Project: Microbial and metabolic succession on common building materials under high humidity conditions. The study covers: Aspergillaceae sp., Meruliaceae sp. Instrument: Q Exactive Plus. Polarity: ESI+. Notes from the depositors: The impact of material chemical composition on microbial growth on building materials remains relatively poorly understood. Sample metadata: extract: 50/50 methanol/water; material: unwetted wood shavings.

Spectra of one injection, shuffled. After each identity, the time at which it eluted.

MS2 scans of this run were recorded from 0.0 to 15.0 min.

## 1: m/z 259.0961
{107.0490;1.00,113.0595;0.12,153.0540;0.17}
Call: Composition C15H15O4+; not identified further. RT = 10.2 min.
Peak assignments: 107.0490 C7H7O+; 113.0595 C6H9O2+; 153.0540 C8H9O3+

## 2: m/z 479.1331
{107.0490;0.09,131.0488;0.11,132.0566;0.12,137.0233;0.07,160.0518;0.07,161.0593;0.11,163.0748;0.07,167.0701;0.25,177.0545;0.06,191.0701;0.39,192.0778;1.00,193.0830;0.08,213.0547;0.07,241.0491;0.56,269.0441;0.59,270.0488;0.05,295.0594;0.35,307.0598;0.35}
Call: Ion C26H23O9+, likely [M+H]+ of C26H22O9; structure open. RT = 10.4 min.
Candidates for C26H22O9 [M+H]+, with the chance of each: COc1cc(C2Oc3ccc(C=C4Oc5cc(O)ccc5C4=O)cc3OC2CO)cc(OC)c1O 0.13; not listed 0.87
Peak assignments: 107.0490 C7H7O+; 131.0488 C9H7O+; 132.0566 C9H8O+•; 137.0233 C7H5O3+; 161.0593 C10H9O2+; 163.0748 C10H11O2+; 167.0701 C9H11O3+; 177.0545 C10H9O3+; 191.0701 C11H11O3+; 192.0778 C11H12O3+•; 213.0547 C13H9O3+; 241.0491 C14H9O4+; 269.0441 C15H9O5+; 295.0594 C17H11O5+; 307.0598 C18H11O5+

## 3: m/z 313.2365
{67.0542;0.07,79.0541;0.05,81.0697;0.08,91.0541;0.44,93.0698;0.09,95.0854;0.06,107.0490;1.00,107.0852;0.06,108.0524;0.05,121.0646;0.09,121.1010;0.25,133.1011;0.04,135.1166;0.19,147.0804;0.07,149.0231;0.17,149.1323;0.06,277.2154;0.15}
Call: Composition C18H33O4+; not identified further. RT = 11.1 min.
Peak assignments: 67.0542 C5H7+; 79.0541 C6H7+; 81.0697 C6H9+; 91.0541 C7H7+; 93.0698 C7H9+; 95.0854 C7H11+; 107.0490 C7H7O+; 107.0852 C8H11+; 121.0646 C8H9O+; 121.1010 C9H13+; 133.1011 C10H13+; 135.1166 C10H15+; 147.0804 C10H11O+; 149.1323 C11H17+; 277.2154 C18H29O2+

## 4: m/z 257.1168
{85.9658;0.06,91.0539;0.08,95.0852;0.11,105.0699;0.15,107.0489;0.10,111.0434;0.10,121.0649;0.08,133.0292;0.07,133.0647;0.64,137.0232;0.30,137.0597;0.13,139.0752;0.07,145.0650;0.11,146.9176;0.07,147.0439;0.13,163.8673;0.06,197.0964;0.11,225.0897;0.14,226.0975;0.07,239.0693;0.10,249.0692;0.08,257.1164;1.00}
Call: Composition C16H17O3+; not identified further. RT = 10.7 min.
Peak assignments: 91.0539 C7H7+; 95.0852 C7H11+; 105.0699 C8H9+; 107.0489 C7H7O+; 111.0434 C6H7O2+; 121.0649 C8H9O+; 133.0292 C8H5O2+; 133.0647 C9H9O+; 137.0232 C7H5O3+; 137.0597 C8H9O2+; 139.0752 C8H11O2+; 145.0650 C10H9O+; 147.0439 C9H7O2+; 197.0964 C14H13O+; 225.0897 C15H13O2+; 226.0975 C15H14O2+•; 257.1164 C16H17O3+ precursor

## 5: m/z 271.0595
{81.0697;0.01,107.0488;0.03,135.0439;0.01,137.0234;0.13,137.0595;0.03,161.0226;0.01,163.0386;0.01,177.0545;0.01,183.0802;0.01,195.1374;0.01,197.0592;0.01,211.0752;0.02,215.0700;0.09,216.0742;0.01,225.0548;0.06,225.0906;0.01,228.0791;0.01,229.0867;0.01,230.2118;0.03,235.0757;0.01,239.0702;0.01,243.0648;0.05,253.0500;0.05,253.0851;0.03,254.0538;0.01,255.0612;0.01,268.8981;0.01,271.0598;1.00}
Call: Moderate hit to sulfuretin, c1c(C=C2Oc3cc(O)ccc3C2=O)ccc(O)c1O; C15H10O5 as [M+H]+. The formula is firmer than the structure. The isomer 7,3',4'-Trihydroxyflavone (O=c1cc(-c2ccc(O)c(O)c2)oc2cc(O)ccc12) fits about as well. RT = 10.3 min.
Peak assignments: 137.0234 C7H5O3+; 161.0226 C9H5O3+; 215.0700 C13H11O3+; 225.0548 C14H9O3+; 243.0648 C14H11O4+; 253.0500 C15H9O4+; 271.0598 C15H11O5+ precursor

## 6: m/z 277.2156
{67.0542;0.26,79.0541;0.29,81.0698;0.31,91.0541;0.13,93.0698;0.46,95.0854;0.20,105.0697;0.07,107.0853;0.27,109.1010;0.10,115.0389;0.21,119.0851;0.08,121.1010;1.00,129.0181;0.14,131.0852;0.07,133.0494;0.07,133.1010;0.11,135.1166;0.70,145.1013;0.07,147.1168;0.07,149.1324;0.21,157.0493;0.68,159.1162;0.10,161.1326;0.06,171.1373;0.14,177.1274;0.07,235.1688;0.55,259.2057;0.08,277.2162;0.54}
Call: Composition C18H29O2+; not identified further. RT = 11.1 min.
Peak assignments: 67.0542 C5H7+; 79.0541 C6H7+; 81.0698 C6H9+; 91.0541 C7H7+; 93.0698 C7H9+; 95.0854 C7H11+; 105.0697 C8H9+; 107.0853 C8H11+; 109.1010 C8H13+; 119.0851 C9H11+; 121.1010 C9H13+; 131.0852 C10H11+; 133.1010 C10H13+; 135.1166 C10H15+; 145.1013 C11H13+; 147.1168 C11H15+; 149.1324 C11H17+; 159.1162 C12H15+; 161.1326 C12H17+; 171.1373 C10H19O2+; 177.1274 C12H17O+; 235.1688 C15H23O2+; 259.2057 C18H27O+; 277.2162 C18H29O2+ precursor

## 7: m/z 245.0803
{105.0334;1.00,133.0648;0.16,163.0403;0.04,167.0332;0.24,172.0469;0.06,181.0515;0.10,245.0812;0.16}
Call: Composition C14H13O4+; not identified further. RT = 10.3 min.
Peak assignments: 105.0334 C7H5O+; 133.0648 C9H9O+; 167.0332 C8H7O4+; 245.0812 C14H13O4+ precursor

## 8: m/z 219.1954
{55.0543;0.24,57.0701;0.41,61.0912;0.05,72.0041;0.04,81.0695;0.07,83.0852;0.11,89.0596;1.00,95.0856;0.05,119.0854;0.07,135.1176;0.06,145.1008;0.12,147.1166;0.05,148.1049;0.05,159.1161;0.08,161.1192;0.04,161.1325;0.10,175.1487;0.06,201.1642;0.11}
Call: Ion C12H27O3+, likely [M+H]+ of C12H26O3; structure open. RT = 10.6 min.
Peak assignments: 55.0543 C4H7+; 57.0701 C4H9+; 81.0695 C6H9+; 83.0852 C6H11+; 95.0856 C7H11+

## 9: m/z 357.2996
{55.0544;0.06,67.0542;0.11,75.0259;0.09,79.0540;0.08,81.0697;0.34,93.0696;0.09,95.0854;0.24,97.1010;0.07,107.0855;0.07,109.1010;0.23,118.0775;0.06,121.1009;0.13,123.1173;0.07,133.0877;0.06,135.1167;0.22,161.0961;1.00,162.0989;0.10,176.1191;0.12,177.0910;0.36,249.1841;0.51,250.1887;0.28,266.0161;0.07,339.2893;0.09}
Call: Ion C21H41O4+, likely [M+H]+ of C21H40O4; structure open. RT = 11.1 min.
Peak assignments: 55.0544 C4H7+; 67.0542 C5H7+; 79.0540 C6H7+; 81.0697 C6H9+; 93.0696 C7H9+; 95.0854 C7H11+; 97.1010 C7H13+; 107.0855 C8H11+; 109.1010 C8H13+; 121.1009 C9H13+; 123.1173 C9H15+; 135.1167 C10H15+; 161.0961 C11H13O+; 176.1191 C12H16O+•; 339.2893 C21H39O3+

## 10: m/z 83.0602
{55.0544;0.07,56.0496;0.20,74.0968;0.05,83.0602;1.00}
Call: Ion C4H7N2+, likely [M+H]+ of C4H6N2; structure open. RT = 11.2 min.
Candidates for C4H6N2 [M+H]+, with the chance of each: Fomepizole, Cc1cn[nH]c1 0.38; 4-methylimidazole, Cc1cnc[nH]1 0.07; not listed 0.55
Peak assignments: 56.0496 C3H6N+; 83.0602 C4H7N2+ precursor

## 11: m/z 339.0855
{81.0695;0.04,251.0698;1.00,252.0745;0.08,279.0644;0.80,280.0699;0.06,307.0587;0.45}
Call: Ion C19H15O6+, likely [M+H]+ of C19H14O6; structure open. RT = 10.7 min.
Candidates for C19H14O6 [M+H]+, with the chance of each: COC1(Cc2ccc3c(c2)OCO3)Oc2c(ccc3occc23)C1=O 0.15; COC(=O)C(=C1OC(=O)C(c2ccc(O)cc2)=C1O)c1ccccc1 0.03; not listed 0.82
Peak assignments: 251.0698 C16H11O3+; 279.0644 C17H11O4+; 307.0587 C18H11O5+

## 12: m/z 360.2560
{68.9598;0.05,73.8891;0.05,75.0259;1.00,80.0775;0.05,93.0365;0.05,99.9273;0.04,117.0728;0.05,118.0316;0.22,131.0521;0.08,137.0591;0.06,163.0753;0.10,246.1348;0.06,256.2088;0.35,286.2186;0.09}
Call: Formula only (level 4): C19H37NO3S, [M+H]+. RT = 10.7 min.
Peak assignments: 75.0259 C3H7S+; 93.0365 C3H9OS+; 117.0728 C6H13S+; 118.0316 C4H8NOS+; 131.0521 C6H11OS+; 137.0591 C8H9O2+; 163.0753 C10H11O2+; 256.2088 C15H30NS+; 286.2186 C16H32NOS+

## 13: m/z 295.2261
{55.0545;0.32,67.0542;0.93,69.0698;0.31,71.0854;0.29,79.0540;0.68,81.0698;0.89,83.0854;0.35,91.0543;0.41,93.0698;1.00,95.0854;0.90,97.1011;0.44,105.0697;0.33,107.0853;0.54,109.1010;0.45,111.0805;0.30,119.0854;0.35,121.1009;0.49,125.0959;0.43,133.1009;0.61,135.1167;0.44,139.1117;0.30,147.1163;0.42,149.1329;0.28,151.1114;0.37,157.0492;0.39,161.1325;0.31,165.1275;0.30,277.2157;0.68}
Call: Composition C18H31O3+; not identified further. RT = 10.6 min.
Peak assignments: 55.0545 C4H7+; 67.0542 C5H7+; 69.0698 C5H9+; 71.0854 C5H11+; 79.0540 C6H7+; 81.0698 C6H9+; 83.0854 C6H11+; 91.0543 C7H7+; 93.0698 C7H9+; 95.0854 C7H11+; 97.1011 C7H13+; 105.0697 C8H9+; 107.0853 C8H11+; 109.1010 C8H13+; 111.0805 C7H11O+; 119.0854 C9H11+; 121.1009 C9H13+; 125.0959 C8H13O+; 133.1009 C10H13+; 135.1167 C10H15+; 139.1117 C9H15O+; 147.1163 C11H15+; 149.1329 C11H17+; 151.1114 C10H15O+; 161.1325 C12H17+; 165.1275 C11H17O+; 277.2157 C18H29O2+

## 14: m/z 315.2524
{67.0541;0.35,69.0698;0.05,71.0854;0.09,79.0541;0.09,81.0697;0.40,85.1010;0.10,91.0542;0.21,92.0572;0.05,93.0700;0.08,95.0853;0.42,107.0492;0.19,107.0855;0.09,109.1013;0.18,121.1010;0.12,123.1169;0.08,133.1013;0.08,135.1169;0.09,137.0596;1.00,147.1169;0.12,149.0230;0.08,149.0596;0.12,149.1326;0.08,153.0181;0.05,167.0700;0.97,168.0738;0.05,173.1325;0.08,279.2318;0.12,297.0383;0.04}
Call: Ion C18H35O4+, likely [M+H]+ of C18H34O4; structure open. RT = 10.6 min.
Peak assignments: 67.0541 C5H7+; 69.0698 C5H9+; 71.0854 C5H11+; 79.0541 C6H7+; 81.0697 C6H9+; 85.1010 C6H13+; 91.0542 C7H7+; 93.0700 C7H9+; 95.0853 C7H11+; 107.0492 C7H7O+; 107.0855 C8H11+; 109.1013 C8H13+; 121.1010 C9H13+; 123.1169 C9H15+; 133.1013 C10H13+; 135.1169 C10H15+; 137.0596 C8H9O2+; 147.1169 C11H15+; 149.1326 C11H17+; 173.1325 C13H17+; 279.2318 C18H31O2+

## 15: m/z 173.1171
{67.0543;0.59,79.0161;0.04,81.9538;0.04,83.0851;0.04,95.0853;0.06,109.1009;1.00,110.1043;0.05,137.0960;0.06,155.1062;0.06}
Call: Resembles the [M+H]+ spectrum of FA 9:2 (m/z 155.1067); the precursor differs by +H2O. That gives C9H17O3+. Treat the relationship as a lead only. RT = 10.7 min.
Peak assignments: 67.0543 C5H7+; 83.0851 C6H11+; 95.0853 C7H11+; 109.1009 C8H13+; 137.0960 C9H13O+; 155.1062 C9H15O2+

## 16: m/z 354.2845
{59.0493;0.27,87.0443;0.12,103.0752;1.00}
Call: Ion C17H40NO6+, likely [M+NH4]+ of C17H36O6; structure open. RT = 10.5 min.
Candidates for C17H36O6 [M+NH4]+, with the chance of each: CCCCOCCOCCOCOCCOCCOCCCC 0.42; not listed 0.58
Peak assignments: 59.0493 C3H7O+; 87.0443 C4H7O2+; 103.0752 C5H11O2+

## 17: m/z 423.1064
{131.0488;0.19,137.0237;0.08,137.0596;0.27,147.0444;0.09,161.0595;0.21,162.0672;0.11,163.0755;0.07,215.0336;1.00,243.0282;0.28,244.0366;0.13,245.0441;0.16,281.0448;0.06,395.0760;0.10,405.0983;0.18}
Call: Composition C23H19O8+; not identified further. RT = 10.2 min.
Peak assignments: 131.0488 C9H7O+; 137.0237 C7H5O3+; 137.0596 C8H9O2+; 147.0444 C9H7O2+; 161.0595 C10H9O2+; 162.0672 C10H10O2+•; 163.0755 C10H11O2+; 215.0336 C12H7O4+; 243.0282 C13H7O5+; 244.0366 C13H8O5+•; 245.0441 C13H9O5+; 281.0448 C16H9O5+; 395.0760 C21H15O8+; 405.0983 C23H17O7+

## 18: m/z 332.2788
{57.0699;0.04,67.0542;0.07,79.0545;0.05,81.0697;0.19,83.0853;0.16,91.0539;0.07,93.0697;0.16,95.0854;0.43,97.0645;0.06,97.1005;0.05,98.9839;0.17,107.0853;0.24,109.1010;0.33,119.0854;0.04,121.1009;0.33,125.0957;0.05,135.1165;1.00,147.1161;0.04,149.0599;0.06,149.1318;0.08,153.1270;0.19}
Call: Ion C18H38NO4+, likely [M+NH4]+ of C18H34O4; structure open. RT = 10.5 min.
Peak assignments: 57.0699 C4H9+; 67.0542 C5H7+; 79.0545 C6H7+; 81.0697 C6H9+; 83.0853 C6H11+; 91.0539 C7H7+; 93.0697 C7H9+; 95.0854 C7H11+; 97.0645 C6H9O+; 97.1005 C7H13+; 107.0853 C8H11+; 109.1010 C8H13+; 119.0854 C9H11+; 121.1009 C9H13+; 125.0957 C8H13O+; 135.1165 C10H15+; 147.1161 C11H15+; 149.1318 C11H17+; 153.1270 C10H17O+

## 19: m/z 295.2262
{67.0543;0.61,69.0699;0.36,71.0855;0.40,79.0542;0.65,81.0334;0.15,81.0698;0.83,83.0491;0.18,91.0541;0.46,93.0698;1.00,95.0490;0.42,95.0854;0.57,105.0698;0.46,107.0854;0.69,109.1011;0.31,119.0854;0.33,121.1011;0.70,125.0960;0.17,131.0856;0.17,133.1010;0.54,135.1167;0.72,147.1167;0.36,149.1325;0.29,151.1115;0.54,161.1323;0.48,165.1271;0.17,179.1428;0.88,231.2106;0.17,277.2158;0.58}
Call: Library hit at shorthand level: FA 18:3;O | C18H30O3 | [M+H]+. RT = 11.2 min.
Peak assignments: 67.0543 C5H7+; 69.0699 C5H9+; 71.0855 C5H11+; 79.0542 C6H7+; 81.0334 C5H5O+; 81.0698 C6H9+; 83.0491 C5H7O+; 91.0541 C7H7+; 93.0698 C7H9+; 95.0490 C6H7O+; 95.0854 C7H11+; 105.0698 C8H9+; 107.0854 C8H11+; 109.1011 C8H13+; 119.0854 C9H11+; 121.1011 C9H13+; 131.0856 C10H11+; 133.1010 C10H13+; 135.1167 C10H15+; 147.1167 C11H15+; 149.1325 C11H17+; 151.1115 C10H15O+; 161.1323 C12H17+; 179.1428 C12H19O+; 277.2158 C18H29O2+

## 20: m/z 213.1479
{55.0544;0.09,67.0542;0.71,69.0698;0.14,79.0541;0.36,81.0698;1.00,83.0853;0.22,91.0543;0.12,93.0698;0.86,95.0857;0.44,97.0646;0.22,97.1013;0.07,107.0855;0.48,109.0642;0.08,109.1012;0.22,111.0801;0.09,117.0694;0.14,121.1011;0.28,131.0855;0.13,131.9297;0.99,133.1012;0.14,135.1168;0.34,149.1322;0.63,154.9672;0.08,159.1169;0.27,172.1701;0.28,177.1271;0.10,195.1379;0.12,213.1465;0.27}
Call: Composition C12H21O3+; not identified further. RT = 10.6 min.
Candidates for C12H22O4 [M+H-H2O]+, with the chance of each: Dodecanedioic acid, O=C(O)CCCCCCCCCCC(=O)O 0.13; not listed 0.87
Peak assignments: 55.0544 C4H7+; 67.0542 C5H7+; 69.0698 C5H9+; 79.0541 C6H7+; 81.0698 C6H9+; 83.0853 C6H11+; 91.0543 C7H7+; 93.0698 C7H9+; 95.0857 C7H11+; 97.0646 C6H9O+; 97.1013 C7H13+; 107.0855 C8H11+; 109.0642 C7H9O+; 109.1012 C8H13+; 111.0801 C7H11O+; 117.0694 C9H9+; 121.1011 C9H13+; 131.0855 C10H11+; 133.1012 C10H13+; 135.1168 C10H15+; 149.1322 C11H17+; 159.1169 C12H15+; 177.1271 C12H17O+; 195.1379 C12H19O2+; 213.1465 C12H21O3+ precursor

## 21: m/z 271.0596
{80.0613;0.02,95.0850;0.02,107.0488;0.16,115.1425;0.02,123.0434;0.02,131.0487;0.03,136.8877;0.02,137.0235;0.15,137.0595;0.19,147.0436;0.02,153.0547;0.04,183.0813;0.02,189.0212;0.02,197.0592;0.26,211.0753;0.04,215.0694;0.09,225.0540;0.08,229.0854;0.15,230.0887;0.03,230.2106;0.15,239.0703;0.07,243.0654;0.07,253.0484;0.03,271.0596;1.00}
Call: Composition C15H11O5+; not identified further. RT = 10.7 min.
Peak assignments: 107.0488 C7H7O+; 123.0434 C7H7O2+; 131.0487 C9H7O+; 137.0235 C7H5O3+; 147.0436 C9H7O2+; 197.0592 C13H9O2+; 215.0694 C13H11O3+; 225.0540 C14H9O3+; 243.0654 C14H11O4+; 253.0484 C15H9O4+; 271.0596 C15H11O5+ precursor

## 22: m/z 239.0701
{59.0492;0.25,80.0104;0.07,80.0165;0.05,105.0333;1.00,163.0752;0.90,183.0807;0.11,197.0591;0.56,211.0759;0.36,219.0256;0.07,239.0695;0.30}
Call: Composition C15H11O3+; not identified further. RT = 10.7 min.
Peak assignments: 105.0333 C7H5O+; 183.0807 C13H11O+; 197.0591 C13H9O2+; 211.0759 C14H11O2+; 239.0695 C15H11O3+ precursor
